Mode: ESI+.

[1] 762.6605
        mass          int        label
     95.0853          511     C7H11+
    107.0854          153     C8H11+
    109.1011          402     C8H13+
    121.1012          227     C9H13+
    123.1169          203     C9H15+
    135.1169          366    C10H15+
    183.1746          206   C12H23O+
    261.2216          250   C18H29O+
    263.2370          151   C18H31O+
    463.3785          227  C29H51O4+
    465.3943          833  C29H53O4+
    467.4095         1000  C29H55O4+
    489.3945          496  C31H53O4+
    491.4100          169  C31H55O4+
    517.4255          665  C33H57O4+
    545.4565          776  C35H61O4+
    573.4877          241  C37H65O4+
    575.5035          340  C37H67O4+
Identity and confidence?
[M+NH4]+ of TG 44:3, C47H84O6 (rule-based lipid annotation). Retention 25.6 min.

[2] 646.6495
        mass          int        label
    252.2691          119   C17H34N+
    264.2687         1000   C18H34N+
    278.2847           81   C19H36N+
    282.2794          196  C18H36NO+
    292.3003           61   C20H38N+
Annotation?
Head-group and chain ions give ceramide: Cer 18:1;O2/25:0, C43H85NO3, [M+H-H2O]+. Retention 25.8 min.

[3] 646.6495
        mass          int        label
    264.2694          594   C18H34N+
    278.2818           45
    282.2693           48
    382.4200           46
    616.6652          160
    628.6580         1000
Identity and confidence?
Head-group and chain ions give ceramide: Cer 18:1;O2/25:0, C43H85NO3, [M+H-H2O]+. Retention 25.8 min.

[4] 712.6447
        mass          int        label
     95.0854          172     C7H11+
    109.1012          165     C8H13+
    123.1170           70     C9H15+
    183.1747          198   C12H23O+
    211.2061           91   C14H27O+
    239.2375           50   C16H31O+
    439.3791          431  C27H51O4+
    440.3825          148
    467.4101          594  C29H55O4+
    468.4137          222
    495.4417         1000  C31H59O4+
    496.4447          403
Annotation?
Lipid: TG 40:0 (C43H82O6, [M+NH4]+). Retention 25.9 min.

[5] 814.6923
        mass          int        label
     91.0541          301      C7H7+
     95.0854          716     C7H11+
    105.0698          268      C8H9+
    109.1012          510     C8H13+
    119.0856          325     C9H11+
    121.1013          427     C9H13+
    133.1013          288    C10H13+
    135.1171          322    C10H15+
    161.1327          316    C12H17+
    183.1747          248   C12H23O+
    184.0737          648
    257.2114          339  C15H29O3+
    467.4101          444  C29H55O4+
    493.4260         1000  C31H57O4+
    519.4418          398  C33H59O4+
    521.4571          694  C33H61O4+
    541.4264          273  C35H57O4+
    597.4883          447  C39H65O4+
What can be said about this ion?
triacylglycerol; TG 48:5; C51H88O6; [M+NH4]+. Retention 26.0 min.

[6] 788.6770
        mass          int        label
     91.0540          137      C7H7+
     95.0854          308     C7H11+
    105.0698          123      C8H9+
    109.1012          230     C8H13+
    119.0856          173     C9H11+
    133.1014          155    C10H13+
    183.1747          130   C12H23O+
    184.0736          416  C9H12O4+•
    203.1798          247    C15H23+
    257.2115          190  C15H29O3+
    269.2267          133    C20H29+
    285.2427          174  C17H33O3+
    467.4098         1000  C29H55O4+
    495.4413          162  C31H59O4+
    515.4102          137  C33H55O4+
    521.4572          124  C33H61O4+
    543.4414          143  C35H59O4+
    571.4730          175  C37H63O4+
Which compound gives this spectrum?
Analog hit: TG 50:5 | [M+NH4]+ | delta -54.0470 | -C4H6. Ion C49H90NO6+, neutral C49H86O6. Retention 26.0 min.

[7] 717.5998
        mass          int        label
     95.0854           35     C7H11+
     97.1010           10     C7H13+
    109.1012           30     C8H13+
    123.1170           12     C9H15+
    183.1746           36   C12H23O+
    211.2054           11   C14H27O+
    239.2373           18   C16H31O+
    439.3788          188  C27H51O4+
    461.3606          125 C27H50NaO4+
    467.4100           97  C29H55O4+
    489.3926           57 C29H54NaO4+
    495.4413          252  C31H59O4+
    517.4235          147 C31H58NaO4+
    523.4741           41  C33H63O4+
    545.4540           22 C33H62NaO4+
    551.5051           17  C35H67O4+
    717.6011         1000 C43H82NaO6+ (precursor)
Annotation?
Ion C43H82NaO6+, likely [M+Na]+ of C43H82O6; structure open. Likely class: Glycerolipids. Retention 26.1 min.

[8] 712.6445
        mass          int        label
     95.0854          167     C7H11+
    109.1012          161     C8H13+
    123.1170           64     C9H15+
    155.1432           46   C10H19O+
    183.1747          166   C12H23O+
    211.2060           51   C14H27O+
    239.2373           89   C16H31O+
    411.3472           42  C25H47O4+
    439.3788          888  C27H51O4+
    467.4097          385  C29H55O4+
    495.4414         1000  C31H59O4+
    523.4729          176  C33H63O4+
    551.5047          108  C35H67O4+
Identity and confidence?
Lipid: TG 40:0 (C43H82O6, [M+NH4]+). Retention 26.1 min.

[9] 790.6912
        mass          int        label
     95.0855          354     C7H11+
    109.1013          272     C8H13+
    121.1014          177     C9H13+
    123.1171          169     C9H15+
    135.1172          163    C10H15+
    183.1749          150   C12H23O+
    237.2220          163   C16H29O+
    263.2377          178   C18H31O+
    491.4110          184  C31H55O4+
    493.4267         1000  C31H57O4+
    494.4296          322
    519.4423          714  C33H59O4+
    520.4454          259
    545.4573          107  C35H61O4+
    547.4735          170  C35H63O4+
    573.4888          622  C37H65O4+
    574.4925          233
    601.5203          108  C39H69O4+
Identity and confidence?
Level 3: TG 46:3 | C49H88O6 | [M+NH4]+. Only the total of carbons and double bonds is known. Retention 26.1 min.

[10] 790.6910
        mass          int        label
     95.0853          309     C7H11+
    109.1011          240     C8H13+
    121.1012          174     C9H13+
    123.1169          145     C9H15+
    135.1170          155    C10H15+
    163.1483           89    C12H19+
    183.1745          104   C12H23O+
    263.2371          136   C18H31O+
    491.4099          423  C31H55O4+
    493.4257         1000  C31H57O4+
    495.4410          272  C31H59O4+
    517.4255          399  C33H57O4+
    519.4413          466  C33H59O4+
    545.4566          273  C35H61O4+
    547.4727          151  C35H63O4+
    573.4876          602  C37H65O4+
    575.5037          211  C37H67O4+
    601.5192          222  C39H69O4+
Which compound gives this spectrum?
triacylglycerol; TG 46:3; C49H88O6; [M+NH4]+. Sum composition; the individual chains are not resolved. Retention 26.2 min.

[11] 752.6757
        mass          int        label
     95.0853          523     C7H11+
     97.1010          156     C7H13+
    109.1011          361     C8H13+
    121.1013          161     C9H13+
    123.1169          206     C9H15+
    135.1169          159    C10H15+
    183.1745          205   C12H23O+
    453.3940          800  C28H53O4+
    467.4095          480  C29H55O4+
    479.4097          646  C30H55O4+
    481.4256          449  C30H57O4+
    493.4258          718  C31H57O4+
    507.4410          620  C32H59O4+
    509.4565          203  C32H61O4+
    521.4567          302  C33H61O4+
    535.4720         1000  C34H63O4+
    549.4872          198  C35H65O4+
    563.5038          426  C36H67O4+
Best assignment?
[M+NH4]+ of TG 43:1, C46H86O6 (rule-based lipid annotation). Sum composition; the individual chains are not resolved. Retention 26.4 min.

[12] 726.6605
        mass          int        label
     95.0853          397     C7H11+
     97.1010          100     C7H13+
    109.1011          289     C8H13+
    123.1169          156     C9H15+
    137.1325           91    C10H17+
    183.1745          183   C12H23O+
    211.2060          120   C14H27O+
    225.2216          107   C15H29O+
    239.2373           97   C16H31O+
    439.3787          223  C27H51O4+
    453.3941          859  C28H53O4+
    467.4096          850  C29H55O4+
    481.4258          777  C30H57O4+
    495.4413          249  C31H59O4+
    509.4565         1000  C32H61O4+
    523.4724          157  C33H63O4+
    537.4885          316  C34H65O4+
    551.5031           87  C35H67O4+
What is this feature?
Level 3: TG 41:0 | C44H84O6 | [M+NH4]+. Sum composition; the individual chains are not resolved. Retention 26.4 min.

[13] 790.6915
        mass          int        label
     93.0697          110      C7H9+
     95.0853          257     C7H11+
    109.1011          201     C8H13+
    121.1012          145     C9H13+
    123.1168          115     C9H15+
    135.1169          102    C10H15+
    163.1483          163    C12H19+
    183.1746          123   C12H23O+
    243.2108          142    C18H27+
    257.2114          144  C15H29O3+
    261.2215          146   C18H29O+
    313.2742          158  C19H37O3+
    493.4254          149  C31H57O4+
    495.4413         1000  C31H59O4+
    517.4257          525  C33H57O4+
    545.4567          193  C35H61O4+
    573.4879          452  C37H65O4+
    575.5035          123  C37H67O4+
What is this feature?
Level 3: TG 46:3 | C49H88O6 | [M+NH4]+. Retention 26.4 min.

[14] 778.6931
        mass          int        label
     95.0854          420     C7H11+
    109.1012          337     C8H13+
    121.1013          132     C9H13+
    123.1169          193     C9H15+
    135.1170          110    C10H15+
    183.1747          165   C12H23O+
    263.2374          154   C18H31O+
    479.4102          234  C30H55O4+
    481.4260         1000  C30H57O4+
    493.4257          171  C31H57O4+
    505.4258          197  C32H57O4+
    507.4413          222  C32H59O4+
    519.4416          754  C33H59O4+
    533.4569          167  C34H61O4+
    535.4722          124  C34H63O4+
    547.4729          110  C35H63O4+
    561.4885          795  C36H65O4+
    575.5046          123  C37H67O4+
Which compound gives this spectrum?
Level 3: TG 45:2 | C48H88O6 | [M+NH4]+. Only the total of carbons and double bonds is known. Retention 26.4 min.

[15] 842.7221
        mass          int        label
     93.0697          234      C7H9+
     95.0853          507     C7H11+
    107.0854          212     C8H11+
    109.1012          344     C8H13+
    121.1012          332     C9H13+
    123.1169          225     C9H15+
    133.1012          186    C10H13+
    135.1169          269    C10H15+
    161.1326          281    C12H17+
    163.1483          220    C12H19+
    285.2427          220  C17H33O3+
    521.4574          191  C33H61O4+
    545.4567          541  C35H61O4+
    547.4727         1000  C35H63O4+
    549.4879          567  C35H65O4+
    569.4568          318  C37H61O4+
    571.4724          261  C37H63O4+
    597.4880          570  C39H65O4+
What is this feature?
Lipid: TG 50:5 (C53H92O6, [M+NH4]+). Only the total of carbons and double bonds is known. Retention 26.5 min.

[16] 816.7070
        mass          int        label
     91.0540          145      C7H7+
     95.0853          347     C7H11+
    109.1011          257     C8H13+
    119.0854          178     C9H11+
    121.1011          148     C9H13+
    133.1012          172    C10H13+
    161.1326          156    C12H17+
    203.1795          199    C15H23+
    257.2113          209  C15H29O3+
    269.2264          139    C20H29+
    285.2423          203  C17H33O3+
    313.2742          257  C19H37O3+
    495.4410         1000  C31H59O4+
    521.4564          173  C33H61O4+
    523.4723          389  C33H63O4+
    543.4407          368  C35H59O4+
    571.4725          281  C37H63O4+
    599.5038          174  C39H67O4+
Annotation?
[M+NH4]+ of TG 48:4, C51H90O6 (rule-based lipid annotation). Sum composition; the individual chains are not resolved. Retention 26.5 min.

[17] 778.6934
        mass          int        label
     95.0853          614     C7H11+
    109.1011          507     C8H13+
    121.1012          359     C9H13+
    123.1169          298     C9H15+
    135.1170          278    C10H15+
    183.1745          209   C12H23O+
    257.2112          250  C15H29O3+
    339.2896          216  C21H39O3+
    479.4093          461  C30H55O4+
    481.4257         1000  C30H57O4+
    505.4257          474  C32H57O4+
    507.4409          333  C32H59O4+
    519.4412          624  C33H59O4+
    521.4568          830  C33H61O4+
    522.5241          419 C34H68NO2+
    533.4565          220  C34H61O4+
    561.4882          794  C36H65O4+
    577.5193          191  C37H69O4+
Annotation?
Ion formula C48H92NO6+; adduct and structure open. Retention 26.6 min.

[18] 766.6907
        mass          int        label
     95.0853          366     C7H11+
    109.1011          315     C8H13+
    121.1012          109     C9H13+
    123.1168          154     C9H15+
    135.1169          109    C10H15+
    183.1745          225   C12H23O+
    211.2059          172   C14H27O+
    265.2526          160   C18H33O+
    467.4095          781  C29H55O4+
    468.4132          695
    493.4256          440  C31H57O4+
    494.4288          483
    495.4412          375  C31H59O4+
    496.4443          360
    521.4567          748  C33H61O4+
    522.4601          796
    549.4877          835  C35H65O4+
    550.4916         1000
Which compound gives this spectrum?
triacylglycerol; TG 44:1; C47H88O6; [M+NH4]+. Retention 26.6 min.

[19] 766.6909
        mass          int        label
     95.0853          272     C7H11+
     97.1010           99     C7H13+
    109.1011          191     C8H13+
    121.1012           81     C9H13+
    123.1168          108     C9H15+
    135.1170           89    C10H15+
    183.1744          129   C12H23O+
    211.2059           89   C14H27O+
    239.2372          112   C16H31O+
    265.2527          118   C18H33O+
    467.4094          819  C29H55O4+
    493.4255         1000  C31H57O4+
    495.4413          471  C31H59O4+
    521.4567          624  C33H61O4+
    523.4727          143  C33H63O4+
    549.4875          705  C35H65O4+
    551.5042          112  C35H67O4+
    577.5193          286  C37H69O4+
Annotation?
triacylglycerol; TG 44:1; C47H88O6; [M+NH4]+. Retention 26.8 min.

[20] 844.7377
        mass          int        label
     93.0696           41      C7H9+
     95.0853          169     C7H11+
     97.1007           43     C7H13+
    109.1011          130     C8H13+
    121.1012           80     C9H13+
    123.1170           95     C9H15+
    135.1169           69    C10H15+
    137.1326           43    C10H17+
    149.1323           44    C11H17+
    211.2055           49   C14H27O+
    237.2213           46   C16H29O+
    263.2368          123   C18H31O+
    545.4560          142  C35H61O4+
    547.4725         1000  C35H63O4+
    573.4877          297  C37H65O4+
    599.5038          316  C39H67O4+
    601.5192          125  C39H69O4+
Annotation?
Lipid: TG 50:4 (C53H94O6, [M+NH4]+). Sum composition; the individual chains are not resolved. Retention 26.8 min.

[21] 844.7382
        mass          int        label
     93.0696          140      C7H9+
     95.0853          352     C7H11+
    107.0855          111     C8H11+
    109.1011          269     C8H13+
    121.1012          242     C9H13+
    123.1169          182     C9H15+
    135.1170          230    C10H15+
    149.1325          131    C11H17+
    163.1481          113    C12H19+
    261.2216          197   C18H29O+
    263.2371          149   C18H31O+
    545.4568          355  C35H61O4+
    547.4727         1000  C35H63O4+
    549.4879          927  C35H65O4+
    571.4729          479  C37H63O4+
    573.4877          468  C37H65O4+
    575.5035          130  C37H67O4+
    599.5038          652  C39H67O4+
Which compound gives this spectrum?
[M+NH4]+ of TG 50:4, C53H94O6 (rule-based lipid annotation). Only the total of carbons and double bonds is known. Retention 26.9 min.

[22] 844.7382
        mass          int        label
    545.4683          129
    547.4738          222  C35H63O4+
    549.4965          400
    571.4859          200
    573.4849          169
    575.5007           49
    599.5026          252  C39H67O4+
    809.7214          126
    827.7195         1000
Which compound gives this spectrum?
triacylglycerol; TG 50:4; C53H94O6; [M+NH4]+. Retention 26.9 min.

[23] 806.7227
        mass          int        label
     95.0854          507     C7H11+
     97.1010          198     C7H13+
    109.1012          417     C8H13+
    121.1013          253     C9H13+
    123.1170          244     C9H15+
    135.1170          245    C10H15+
    265.2529          174   C18H33O+
    507.4413         1000  C32H59O4+
    509.4569          666  C32H61O4+
    519.4415          191  C33H59O4+
    521.4570          833  C33H61O4+
    533.4571          325  C34H61O4+
    535.4725          612  C34H63O4+
    547.4730          604  C35H63O4+
    561.4886          514  C36H65O4+
    563.5043          302  C36H67O4+
    575.5042          153  C37H67O4+
    589.5201          652  C38H69O4+
Annotation?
Level 3: TG 47:2 | C50H92O6 | [M+NH4]+. Only the total of carbons and double bonds is known. Retention 26.9 min.

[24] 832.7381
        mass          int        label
     95.0853          268     C7H11+
     97.1010          110     C7H13+
    109.1011          218     C8H13+
    121.1012          146     C9H13+
    123.1169          146     C9H15+
    135.1170          144    C10H15+
    137.1327          103    C10H17+
    263.2372          133   C18H31O+
    533.4566          218  C34H61O4+
    535.4722         1000  C34H63O4+
    537.4885          164  C34H65O4+
    547.4725          259  C35H63O4+
    559.4720          279  C36H63O4+
    561.4884          431  C36H65O4+
    573.4882          461  C37H65O4+
    575.5036          151  C37H67O4+
    587.5032          236  C38H67O4+
    601.5191          117  C39H69O4+
What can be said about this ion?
[M+NH4]+ of TG 49:3, C52H94O6 (rule-based lipid annotation). Retention 27.1 min.

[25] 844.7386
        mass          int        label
     93.0698          194      C7H9+
     95.0854          518     C7H11+
    109.1012          339     C8H13+
    121.1012          277     C9H13+
    123.1169          219     C9H15+
    135.1171          243    C10H15+
    239.2373          225   C16H31O+
    285.2428          196  C17H33O3+
    313.2744          506  C19H37O3+
    521.4574          217  C33H61O4+
    523.4728          638  C33H63O4+
    547.4736          224  C35H63O4+
    549.4881          783  C35H65O4+
    551.5041          576  C35H67O4+
    571.4729         1000  C37H63O4+
    573.4879          275  C37H65O4+
    575.5037          209  C37H67O4+
    599.5043          242  C39H67O4+
Annotation?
[M+NH4]+ of TG 50:4, C53H94O6 (rule-based lipid annotation). Only the total of carbons and double bonds is known. Retention 27.1 min.

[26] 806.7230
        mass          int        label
     95.0853          359     C7H11+
    109.1011          301     C8H13+
    121.1012          151     C9H13+
    123.1169          182     C9H15+
    135.1169          130    C10H15+
    263.2373          140   C18H31O+
    507.4410          333  C32H59O4+
    509.4564         1000  C32H61O4+
    519.4413          213  C33H59O4+
    521.4568          279  C33H61O4+
    533.4567          443  C34H61O4+
    535.4719          307  C34H63O4+
    547.4728          625  C35H63O4+
    549.4878          294  C35H65O4+
    561.4882          649  C36H65O4+
    563.5039          133  C36H67O4+
    575.5037          199  C37H67O4+
    589.5197          289  C38H69O4+
Best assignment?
Lipid: TG 47:2 (C50H92O6, [M+NH4]+). Retention 27.1 min.

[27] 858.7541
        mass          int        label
     95.0854          197     C7H11+
    107.0855           52     C8H11+
    109.1012          134     C8H13+
    121.1013           88     C9H13+
    123.1170          103     C9H15+
    135.1171           79    C10H15+
    137.1328           58    C10H17+
    149.1327           57    C11H17+
    163.1484           48    C12H19+
    225.2219           49   C15H29O+
    245.2268           50    C18H29+
    263.2374          146   C18H31O+
    559.4729           94  C36H63O4+
    561.4886         1000  C36H65O4+
    563.5039           99  C36H67O4+
    573.4883          105  C37H65O4+
    587.5043          103  C38H67O4+
    599.5043          452  C39H67O4+
What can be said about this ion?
Lipid: TG 51:4 (C54H96O6, [M+NH4]+). Retention 27.1 min.

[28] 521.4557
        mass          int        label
     93.0696           40      C7H9+
     95.0853          406     C7H11+
     97.1009          149     C7H13+
    107.0854           46     C8H11+
    109.1011          341     C8H13+
    111.1167           68     C8H15+
    121.1012          175     C9H13+
    123.1168          134     C9H15+
    135.1169          177    C10H15+
    137.1326           48    C10H17+
    149.1326           73    C11H17+
    165.1639           50    C12H21+
    183.1745          171   C12H23O+
    209.1900           34   C14H25O+
    237.2214           37   C16H29O+
    247.2422           64    C18H31+
    265.2527          127   C18H33O+
    521.4565         1000 C33H61O4+ (precursor)
Annotation?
Ion formula C33H61O4+; adduct and structure open. Likely class: Glycerolipids. Retention 27.2 min.

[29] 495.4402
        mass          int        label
     95.0853          648     C7H11+
     97.1009          145     C7H13+
    109.1011          529     C8H13+
    111.1167           59     C8H15+
    123.1169          221     C9H15+
    137.1325           81    C10H17+
    165.1637           63    C12H21+
    183.1745          281   C12H23O+
    211.2059           79   C14H27O+
    221.2264           27    C16H29+
    239.2371          118   C16H31O+
    495.4410         1000 C31H59O4+ (precursor)
Identity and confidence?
Ion formula C31H59O4+; adduct and structure open. Likely class: Glycerolipids. Retention 27.2 min.

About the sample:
Source: Homo sapiens
Mass spectrometer: LTQ Velos ETD
Study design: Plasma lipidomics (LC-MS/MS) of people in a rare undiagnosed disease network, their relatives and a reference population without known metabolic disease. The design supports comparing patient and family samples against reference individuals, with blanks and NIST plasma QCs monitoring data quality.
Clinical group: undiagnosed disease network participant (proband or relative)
Method: LC-MS/MS lipidomics positive mode
Material: blood plasma
Dataset: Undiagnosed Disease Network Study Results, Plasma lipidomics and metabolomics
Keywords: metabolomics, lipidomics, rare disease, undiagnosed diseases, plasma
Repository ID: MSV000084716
